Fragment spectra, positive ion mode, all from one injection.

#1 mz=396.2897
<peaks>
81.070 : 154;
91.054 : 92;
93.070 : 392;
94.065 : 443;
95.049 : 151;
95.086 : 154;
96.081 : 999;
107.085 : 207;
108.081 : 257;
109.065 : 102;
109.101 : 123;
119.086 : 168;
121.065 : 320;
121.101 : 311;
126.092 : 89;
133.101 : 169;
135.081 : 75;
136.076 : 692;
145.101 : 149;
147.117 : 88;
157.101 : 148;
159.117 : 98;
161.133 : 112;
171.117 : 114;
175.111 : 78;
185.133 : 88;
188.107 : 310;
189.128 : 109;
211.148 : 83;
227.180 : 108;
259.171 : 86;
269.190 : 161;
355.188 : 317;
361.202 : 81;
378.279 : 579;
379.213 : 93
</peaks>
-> The ion is C26H38NO2+. Confidence 0.99. RT = 9.8 min.
Assigned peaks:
378.279 = C26H36NO+
269.190 = C19H25O+
227.180 = C17H23+
211.148 = C16H19+
189.128 = C13H17O+
188.107 = C12H14NO+
185.133 = C14H17+
175.111 = C12H15O+
171.117 = C13H15+
161.133 = C12H17+
159.117 = C12H15+
157.101 = C12H13+
147.117 = C11H15+
145.101 = C11H13+
136.076 = C8H10NO+
135.081 = C9H11O+
133.101 = C10H13+
126.092 = C7H12NO+
121.101 = C9H13+
121.065 = C8H9O+
119.086 = C9H11+
109.101 = C8H13+
109.065 = C7H9O+
108.081 = C7H10N+
107.085 = C8H11+
96.081 = C6H10N+
95.086 = C7H11+
95.049 = C6H7O+
94.065 = C6H8N+
93.070 = C7H9+
91.054 = C7H7+
81.070 = C6H9+

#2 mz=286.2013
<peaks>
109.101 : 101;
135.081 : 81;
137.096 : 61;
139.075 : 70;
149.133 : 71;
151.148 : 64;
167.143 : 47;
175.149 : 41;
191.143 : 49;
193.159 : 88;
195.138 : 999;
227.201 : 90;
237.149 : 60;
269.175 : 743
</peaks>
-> The ion is C15H28NO4+. Confidence 1.00. RT = 9.8 min.
Assigned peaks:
269.175 = C15H25O4+
237.149 = C14H21O3+
227.201 = C14H27O2+
195.138 = C12H19O2+
193.159 = C13H21O+
191.143 = C13H19O+
175.149 = C13H19+
167.143 = C11H19O+
151.148 = C11H19+
149.133 = C11H17+
139.075 = C8H11O2+
137.096 = C9H13O+
135.081 = C9H11O+
109.101 = C8H13+

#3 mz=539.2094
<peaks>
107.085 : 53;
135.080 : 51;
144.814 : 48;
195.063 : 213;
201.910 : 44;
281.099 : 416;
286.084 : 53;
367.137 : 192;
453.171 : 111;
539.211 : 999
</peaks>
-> The ion is C24H36NaO12+. Confidence 1.00. RT = 9.8 min.
Assigned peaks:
539.211 = precursor
367.137 = C16H24NaO8+
286.084 = C16H14O5+•
281.099 = C12H18NaO6+
195.063 = C8H12NaO4+
135.080 = C9H11O+
107.085 = C8H11+

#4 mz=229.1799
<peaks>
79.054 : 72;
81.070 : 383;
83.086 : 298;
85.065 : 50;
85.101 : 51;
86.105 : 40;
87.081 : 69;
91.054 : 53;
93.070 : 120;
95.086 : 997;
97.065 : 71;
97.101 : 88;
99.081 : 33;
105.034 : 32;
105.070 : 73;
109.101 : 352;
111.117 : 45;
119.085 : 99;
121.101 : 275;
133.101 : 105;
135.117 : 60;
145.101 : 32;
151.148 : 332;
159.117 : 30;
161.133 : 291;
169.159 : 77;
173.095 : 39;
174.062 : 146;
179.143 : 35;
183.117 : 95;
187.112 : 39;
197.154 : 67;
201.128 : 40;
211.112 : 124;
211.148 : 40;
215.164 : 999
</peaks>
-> Ion C13H25O3+, likely [M+H]+ of C13H24O3; structure open. Class: Fatty Acyls. Confidence 0.97. RT = 9.9 min.
Assigned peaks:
215.164 = C12H23O3+
197.154 = C12H21O2+
169.159 = C11H21O+
161.133 = C12H17+
151.148 = C11H19+
135.117 = C10H15+
133.101 = C10H13+
121.101 = C9H13+
119.085 = C9H11+
111.117 = C8H15+
109.101 = C8H13+
105.070 = C8H9+
97.101 = C7H13+
97.065 = C6H9O+
95.086 = C7H11+
93.070 = C7H9+
91.054 = C7H7+
87.081 = C5H11O+
85.101 = C6H13+
85.065 = C5H9O+
83.086 = C6H11+
81.070 = C6H9+
79.054 = C6H7+

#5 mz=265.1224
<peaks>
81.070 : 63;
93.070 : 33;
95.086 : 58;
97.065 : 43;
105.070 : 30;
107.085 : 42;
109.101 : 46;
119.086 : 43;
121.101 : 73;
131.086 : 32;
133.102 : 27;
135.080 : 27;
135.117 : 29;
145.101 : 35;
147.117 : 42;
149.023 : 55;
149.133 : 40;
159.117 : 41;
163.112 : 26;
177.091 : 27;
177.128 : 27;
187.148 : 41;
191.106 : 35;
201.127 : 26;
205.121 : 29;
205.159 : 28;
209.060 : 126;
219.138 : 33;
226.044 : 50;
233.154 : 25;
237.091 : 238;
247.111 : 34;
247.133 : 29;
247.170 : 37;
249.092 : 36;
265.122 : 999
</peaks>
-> The ion is C18H17O2+. Confidence 0.99. RT = 9.9 min.
Assigned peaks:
265.122 = precursor
249.092 = C17H13O2+
247.111 = C18H15O+
237.091 = C16H13O2+
209.060 = C14H9O2+
177.091 = C11H13O2+
145.101 = C11H13+
135.080 = C9H11O+
133.102 = C10H13+
131.086 = C10H11+
119.086 = C9H11+
107.085 = C8H11+
105.070 = C8H9+
97.065 = C6H9O+
95.086 = C7H11+
93.070 = C7H9+
81.070 = C6H9+

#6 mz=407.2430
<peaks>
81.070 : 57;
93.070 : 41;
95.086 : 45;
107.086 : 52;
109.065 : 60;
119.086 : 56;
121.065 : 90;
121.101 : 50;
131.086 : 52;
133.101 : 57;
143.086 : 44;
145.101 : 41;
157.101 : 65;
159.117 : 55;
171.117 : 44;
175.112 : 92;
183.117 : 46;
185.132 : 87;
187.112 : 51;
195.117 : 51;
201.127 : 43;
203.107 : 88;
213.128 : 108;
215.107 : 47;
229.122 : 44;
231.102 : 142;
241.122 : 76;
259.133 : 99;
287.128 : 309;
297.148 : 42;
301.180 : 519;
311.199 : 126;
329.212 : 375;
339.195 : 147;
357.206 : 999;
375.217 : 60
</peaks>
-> Ion C23H35O6+, likely [M+H]+ of C23H34O6; structure open. Confidence 0.90. RT = 9.9 min.
Assigned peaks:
375.217 = C22H31O5+
357.206 = C22H29O4+
339.195 = C22H27O3+
329.212 = C21H29O3+
301.180 = C19H25O3+
259.133 = C16H19O3+
231.102 = C14H15O3+
229.122 = C15H17O2+
215.107 = C14H15O2+
213.128 = C15H17O+
203.107 = C13H15O2+
201.127 = C14H17O+
195.117 = C15H15+
187.112 = C13H15O+
185.132 = C14H17+
183.117 = C14H15+
175.112 = C12H15O+
171.117 = C13H15+
159.117 = C12H15+
157.101 = C12H13+
145.101 = C11H13+
143.086 = C11H11+
133.101 = C10H13+
131.086 = C10H11+
121.101 = C9H13+
121.065 = C8H9O+
119.086 = C9H11+
109.065 = C7H9O+
107.086 = C8H11+
95.086 = C7H11+
93.070 = C7H9+
81.070 = C6H9+

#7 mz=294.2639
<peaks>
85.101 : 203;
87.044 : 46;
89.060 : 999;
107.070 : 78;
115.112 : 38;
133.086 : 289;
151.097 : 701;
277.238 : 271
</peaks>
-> Ion C15H36NO4+, likely [M+NH4]+ of C15H32O4; structure open. Class: Organooxygen compounds. Confidence 0.99. RT = 10.1 min.
Structure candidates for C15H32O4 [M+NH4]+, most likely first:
2-[2-(2-nonoxyethoxy)ethoxy]ethanol, CCCCCCCCCOCCOCCOCCO 45%
2-[2-[2-(7-methyloctoxy)ethoxy]ethoxy]ethanol, CC(C)CCCCCCOCCOCCOCCO 4%
something else 51%
Assigned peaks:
277.238 = C15H33O4+
151.097 = C6H15O4+
107.070 = C4H11O3+
87.044 = C4H7O2+
85.101 = C6H13+

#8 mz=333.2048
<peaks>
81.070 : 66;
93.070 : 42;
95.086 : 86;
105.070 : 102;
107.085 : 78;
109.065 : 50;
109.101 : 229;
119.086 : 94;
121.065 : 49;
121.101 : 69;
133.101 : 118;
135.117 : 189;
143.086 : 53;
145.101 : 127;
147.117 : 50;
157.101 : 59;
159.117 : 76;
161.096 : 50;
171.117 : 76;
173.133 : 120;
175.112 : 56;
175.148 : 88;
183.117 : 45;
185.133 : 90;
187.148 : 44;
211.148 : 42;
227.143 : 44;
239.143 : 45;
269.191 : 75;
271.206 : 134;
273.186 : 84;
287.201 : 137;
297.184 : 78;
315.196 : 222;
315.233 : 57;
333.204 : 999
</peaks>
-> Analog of 3,8,12,16-tetramethyl-7,18-dioxatricyclo[13.3.0.06,8]octadeca-2,11,15-trien-17-one (CC1=CCCC2(C)OC2CCC(C)=CC2OC(=O)C(C)=C2CC1); mass difference +15.9949, +O. Formula C20H28O4, [M+H]+. Treat the relationship as a lead only. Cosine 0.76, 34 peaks. RT = 10.1 min.
Assigned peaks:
333.204 = precursor
315.196 = C20H27O3+
297.184 = C20H25O2+
287.201 = C19H27O2+
273.186 = C18H25O2+
271.206 = C19H27O+
269.191 = C19H25O+
239.143 = C17H19O+
227.143 = C16H19O+
211.148 = C16H19+
185.133 = C14H17+
183.117 = C14H15+
175.112 = C12H15O+
173.133 = C13H17+
171.117 = C13H15+
161.096 = C11H13O+
159.117 = C12H15+
157.101 = C12H13+
147.117 = C11H15+
145.101 = C11H13+
135.117 = C10H15+
133.101 = C10H13+
121.101 = C9H13+
121.065 = C8H9O+
119.086 = C9H11+
109.101 = C8H13+
109.065 = C7H9O+
107.085 = C8H11+
105.070 = C8H9+
95.086 = C7H11+
93.070 = C7H9+
81.070 = C6H9+

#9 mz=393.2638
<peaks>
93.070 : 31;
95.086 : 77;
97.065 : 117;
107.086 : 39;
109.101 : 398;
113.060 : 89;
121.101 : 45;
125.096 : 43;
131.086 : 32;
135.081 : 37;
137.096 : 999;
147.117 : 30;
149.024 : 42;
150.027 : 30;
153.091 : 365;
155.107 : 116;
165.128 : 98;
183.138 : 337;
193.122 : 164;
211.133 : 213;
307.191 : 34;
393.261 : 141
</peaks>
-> The ion is C23H37O5+. Confidence 0.99. RT = 10.2 min.
Assigned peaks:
393.261 = precursor
211.133 = C12H19O3+
193.122 = C12H17O2+
183.138 = C11H19O2+
165.128 = C11H17O+
155.107 = C9H15O2+
153.091 = C9H13O2+
149.024 = C8H5O3+
137.096 = C9H13O+
125.096 = C8H13O+
121.101 = C9H13+
113.060 = C6H9O2+
109.101 = C8H13+
97.065 = C6H9O+
95.086 = C7H11+

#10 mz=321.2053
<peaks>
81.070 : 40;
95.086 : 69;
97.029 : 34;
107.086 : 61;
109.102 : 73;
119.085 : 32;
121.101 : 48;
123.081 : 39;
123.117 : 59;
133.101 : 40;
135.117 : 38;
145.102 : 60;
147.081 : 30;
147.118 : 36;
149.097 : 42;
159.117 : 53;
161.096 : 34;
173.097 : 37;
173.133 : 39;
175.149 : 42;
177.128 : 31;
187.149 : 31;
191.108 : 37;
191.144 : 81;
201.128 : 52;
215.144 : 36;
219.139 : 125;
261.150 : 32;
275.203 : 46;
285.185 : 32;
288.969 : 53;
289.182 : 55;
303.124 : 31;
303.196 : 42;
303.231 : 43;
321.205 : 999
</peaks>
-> The ion is C19H29O4+. Confidence 1.00. RT = 10.2 min.
Assigned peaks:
321.205 = precursor
303.196 = C19H27O3+
285.185 = C19H25O2+
219.139 = C14H19O2+
215.144 = C15H19O+
201.128 = C14H17O+
191.144 = C13H19O+
187.149 = C14H19+
177.128 = C12H17O+
175.149 = C13H19+
173.133 = C13H17+
173.097 = C12H13O+
161.096 = C11H13O+
159.117 = C12H15+
149.097 = C10H13O+
147.118 = C11H15+
147.081 = C10H11O+
145.102 = C11H13+
135.117 = C10H15+
133.101 = C10H13+
123.117 = C9H15+
123.081 = C8H11O+
121.101 = C9H13+
119.085 = C9H11+
109.102 = C8H13+
107.086 = C8H11+
97.029 = C5H5O2+
95.086 = C7H11+
81.070 = C6H9+

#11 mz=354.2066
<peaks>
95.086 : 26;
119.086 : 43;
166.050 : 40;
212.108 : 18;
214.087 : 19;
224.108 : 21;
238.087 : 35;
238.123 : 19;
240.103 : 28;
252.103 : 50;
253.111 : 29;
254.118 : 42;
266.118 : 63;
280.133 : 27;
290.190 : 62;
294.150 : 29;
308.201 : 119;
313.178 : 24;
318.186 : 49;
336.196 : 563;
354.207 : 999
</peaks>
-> The ion is C22H28NO3+. Confidence 1.00. RT = 10.2 min.
Assigned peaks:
354.207 = precursor
336.196 = C22H26NO2+
318.186 = C22H24NO+
308.201 = C21H26NO+
290.190 = C21H24N+
280.133 = C18H18NO2+
266.118 = C17H16NO2+
254.118 = C16H16NO2+
252.103 = C16H14NO2+
240.103 = C15H14NO2+
238.087 = C15H12NO2+
166.050 = C8H8NO3+
119.086 = C9H11+
95.086 = C7H11+

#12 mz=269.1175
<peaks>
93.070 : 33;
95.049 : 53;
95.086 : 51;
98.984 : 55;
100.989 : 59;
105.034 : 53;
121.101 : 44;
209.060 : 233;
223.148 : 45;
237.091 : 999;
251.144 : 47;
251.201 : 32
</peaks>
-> Ion C17H17O3+, likely [M+H]+ of C17H16O3; structure open. Confidence 0.92. RT = 10.2 min.
Assigned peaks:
237.091 = C16H13O2+
209.060 = C14H9O2+
121.101 = C9H13+
105.034 = C7H5O+
95.086 = C7H11+
95.049 = C6H7O+

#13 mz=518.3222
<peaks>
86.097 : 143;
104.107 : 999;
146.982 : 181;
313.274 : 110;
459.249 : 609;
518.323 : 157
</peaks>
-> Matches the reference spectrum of LPC 16:0: C24H50NO7P, ion [M+Na]+. RT = 10.3 min.
Assigned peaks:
518.323 = precursor
459.249 = C21H41NaO7P+
313.274 = C19H37O3+
146.982 = C2H5NaO4P+
104.107 = C5H14NO+
86.097 = C5H12N+

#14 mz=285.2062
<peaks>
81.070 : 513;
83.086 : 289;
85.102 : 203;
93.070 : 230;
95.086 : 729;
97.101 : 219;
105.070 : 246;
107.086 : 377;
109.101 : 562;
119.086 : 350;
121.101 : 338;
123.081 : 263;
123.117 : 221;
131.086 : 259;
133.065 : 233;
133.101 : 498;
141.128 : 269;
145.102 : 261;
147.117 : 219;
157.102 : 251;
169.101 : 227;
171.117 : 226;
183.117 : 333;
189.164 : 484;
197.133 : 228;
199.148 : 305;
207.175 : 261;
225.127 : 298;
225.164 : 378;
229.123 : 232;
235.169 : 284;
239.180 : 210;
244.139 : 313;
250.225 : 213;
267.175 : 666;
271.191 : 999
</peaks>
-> The ion is C16H29O4+. Confidence 1.00. RT = 10.3 min.
Assigned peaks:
271.191 = C15H27O4+
235.169 = C15H23O2+
207.175 = C14H23O+
199.148 = C15H19+
197.133 = C15H17+
189.164 = C14H21+
183.117 = C14H15+
171.117 = C13H15+
169.101 = C13H13+
147.117 = C11H15+
145.102 = C11H13+
141.128 = C9H17O+
133.101 = C10H13+
133.065 = C9H9O+
131.086 = C10H11+
123.117 = C9H15+
123.081 = C8H11O+
121.101 = C9H13+
119.086 = C9H11+
109.101 = C8H13+
107.086 = C8H11+
105.070 = C8H9+
97.101 = C7H13+
95.086 = C7H11+
93.070 = C7H9+
85.102 = C6H13+
83.086 = C6H11+
81.070 = C6H9+

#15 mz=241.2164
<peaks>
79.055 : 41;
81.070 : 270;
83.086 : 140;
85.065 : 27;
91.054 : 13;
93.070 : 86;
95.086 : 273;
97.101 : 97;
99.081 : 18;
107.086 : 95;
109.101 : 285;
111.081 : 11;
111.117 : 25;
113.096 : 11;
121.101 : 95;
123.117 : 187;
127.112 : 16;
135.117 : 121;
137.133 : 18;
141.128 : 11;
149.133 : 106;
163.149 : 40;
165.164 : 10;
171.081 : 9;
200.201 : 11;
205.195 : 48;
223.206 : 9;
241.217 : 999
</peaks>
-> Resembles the [M+H]+ spectrum of FA 20:2 (m/z 309.2788); the precursor differs by -C5H8. Ion C15H29O2+, neutral C15H28O2. The formula is firmer than the structure. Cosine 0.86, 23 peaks. RT = 10.3 min.
Assigned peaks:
241.217 = precursor
223.206 = C15H27O+
205.195 = C15H25+
163.149 = C12H19+
137.133 = C10H17+
123.117 = C9H15+
121.101 = C9H13+
111.117 = C8H15+
111.081 = C7H11O+
109.101 = C8H13+
107.086 = C8H11+
99.081 = C6H11O+
97.101 = C7H13+
95.086 = C7H11+
93.070 = C7H9+
91.054 = C7H7+
85.065 = C5H9O+
83.086 = C6H11+
81.070 = C6H9+
79.055 = C6H7+

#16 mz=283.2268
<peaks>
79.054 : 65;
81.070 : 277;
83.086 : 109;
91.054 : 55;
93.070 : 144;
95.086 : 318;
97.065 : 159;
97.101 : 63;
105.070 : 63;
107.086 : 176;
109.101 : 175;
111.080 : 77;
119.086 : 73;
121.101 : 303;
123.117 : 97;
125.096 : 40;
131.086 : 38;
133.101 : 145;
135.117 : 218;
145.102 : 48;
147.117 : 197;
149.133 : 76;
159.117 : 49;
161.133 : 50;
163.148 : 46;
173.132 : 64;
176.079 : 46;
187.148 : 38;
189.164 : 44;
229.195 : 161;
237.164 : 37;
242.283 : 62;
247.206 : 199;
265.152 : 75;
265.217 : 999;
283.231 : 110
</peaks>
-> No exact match. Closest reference: FA 18:2;O ([M+H]+ 297.2424), shifted by -14.0157 (-CH2). That gives C17H30O3 ([M+H]+). Probably one CH2 fewer (demethylated form or lower homolog); the site is not known. The formula is firmer than the structure. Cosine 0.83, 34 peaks. RT = 10.3 min.
Assigned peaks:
265.217 = C17H29O2+
247.206 = C17H27O+
229.195 = C17H25+
187.148 = C14H19+
163.148 = C12H19+
149.133 = C11H17+
147.117 = C11H15+
145.102 = C11H13+
135.117 = C10H15+
133.101 = C10H13+
131.086 = C10H11+
125.096 = C8H13O+
123.117 = C9H15+
121.101 = C9H13+
119.086 = C9H11+
111.080 = C7H11O+
109.101 = C8H13+
107.086 = C8H11+
105.070 = C8H9+
97.101 = C7H13+
97.065 = C6H9O+
95.086 = C7H11+
93.070 = C7H9+
91.054 = C7H7+
83.086 = C6H11+
81.070 = C6H9+
79.054 = C6H7+

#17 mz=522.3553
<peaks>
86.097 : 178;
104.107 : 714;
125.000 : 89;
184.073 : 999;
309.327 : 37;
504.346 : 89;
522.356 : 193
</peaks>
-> [M+H]+ of LPC 18:1, C26H52NO7P (rule-based lipid annotation). RT = 10.4 min.
Assigned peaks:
522.356 = precursor
504.346 = C26H51NO6P+
184.073 = C5H15NO4P+
125.000 = C2H6O4P+
104.107 = C5H14NO+
86.097 = C5H12N+

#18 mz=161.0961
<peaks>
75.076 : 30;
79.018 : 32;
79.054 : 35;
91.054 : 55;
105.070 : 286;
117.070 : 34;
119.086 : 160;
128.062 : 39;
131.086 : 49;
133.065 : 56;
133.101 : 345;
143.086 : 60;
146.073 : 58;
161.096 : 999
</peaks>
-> The ion is C11H13O+. Confidence 1.00. RT = 10.4 min.
Assigned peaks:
161.096 = precursor
146.073 = C10H10O+•
143.086 = C11H11+
133.101 = C10H13+
133.065 = C9H9O+
131.086 = C10H11+
128.062 = C10H8+•
119.086 = C9H11+
117.070 = C9H9+
105.070 = C8H9+
91.054 = C7H7+
79.054 = C6H7+
79.018 = C5H3O+

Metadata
Source given for the study: environmental samples
Instrument: Q Exactive
Study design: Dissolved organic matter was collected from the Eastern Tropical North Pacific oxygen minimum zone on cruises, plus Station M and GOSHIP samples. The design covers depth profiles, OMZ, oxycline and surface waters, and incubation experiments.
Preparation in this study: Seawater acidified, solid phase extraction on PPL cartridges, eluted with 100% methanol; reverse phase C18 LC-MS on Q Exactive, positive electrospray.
Extract: solid phase extraction (PPL), methanol
Method: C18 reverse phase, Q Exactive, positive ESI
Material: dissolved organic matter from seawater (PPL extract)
Study: Lab ETNP 2017 and 2018
